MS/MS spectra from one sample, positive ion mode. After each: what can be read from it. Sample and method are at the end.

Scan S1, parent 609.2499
strong (>30%): 311.1360 [C12H23O9+] 549.2298 [C26H38NaO11+ (loss of C2H4O2)] 609.2502 [C28H42NaO13+ precursor]
medium (5-30%): 143.0853 169.0991 202.0831 227.1429 323.1340 369.1635 429.1846 [C22H30NaO7+] 488.2141 489.2076 490.2131 550.2307
-> Likely formula C28H42O13 ([M+Na]+, ion C28H42NaO13+). Estimated probability 0.95. It comes off at 318 s.

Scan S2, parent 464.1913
strong (>30%): 149.0595 [C9H9O2+]
medium (5-30%): 105.0338 [C7H5O+] 149.0227 [C8H5O3+] 150.0634 193.0848 [C11H13O3+]
weak (<5%): 233.0797 381.0907 461.3231
-> Likely formula C23H26O9 ([M+NH4]+, ion C23H30NO9+). Likely class: Benzene and substituted derivatives. Estimated probability 0.96. It comes off at 311 s.
Candidates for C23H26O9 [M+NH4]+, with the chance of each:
  O=C(OCCOCCOC(=O)c1ccccc1C(=O)OCCOCCO)c1ccccc1 (in silico), p=0.23
  not listed, p=0.77

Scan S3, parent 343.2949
strong (>30%): 105.0336 [C7H5O+] 163.0749 [C10H11O2+] 240.2317 [C15H30NO+]
medium (5-30%): 241.2342
weak (<5%): 95.0858 106.0373 135.0446 149.0593 [C9H9O2+] 164.0798 183.1739 [C12H23O+]
-> Composition C19H39N2O3+; not identified further. Likely class: Carboxylic acids and derivatives. Estimated probability 1.00. It comes off at 313 s.

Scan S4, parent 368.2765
strong (>30%): 85.0286 [C4H5O2+] 368.2768 [C21H38NO4+ precursor]
medium (5-30%): 81.0701 [C6H9+] 86.0318 95.0856 [C7H11+] 109.1009 [C8H13+] 123.1154 [C9H15+] 133.0993 144.1011 [C7H14NO2+] 189.1629 [C14H21+]
weak (<5%): 91.0540 107.0847 147.1146 207.1726
-> Composition C21H38NO4+; not identified further. Estimated probability 1.00. It comes off at 340 s.

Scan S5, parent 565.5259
strong (>30%): 247.2439 [C18H31+] 265.2556 [C18H33O+]
medium (5-30%): 95.0890 97.1032 [C7H13+] 135.1176 [C10H15+] 137.1339 [C10H17+] 139.1129 [C9H15O+] 149.1327 [C11H17+] 163.1511 248.2469 266.2576 283.2672 [C18H35O2+] 309.2816 [C20H37O2+] 529.5002 [C36H65O2+ (loss of 2 H2O)]
-> Composition C36H69O4+; not identified further. Likely class: Fatty Acyls. Estimated probability 1.00. It comes off at 513 s.

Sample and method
Source: Homo sapiens
MS platform: maXis
Preparation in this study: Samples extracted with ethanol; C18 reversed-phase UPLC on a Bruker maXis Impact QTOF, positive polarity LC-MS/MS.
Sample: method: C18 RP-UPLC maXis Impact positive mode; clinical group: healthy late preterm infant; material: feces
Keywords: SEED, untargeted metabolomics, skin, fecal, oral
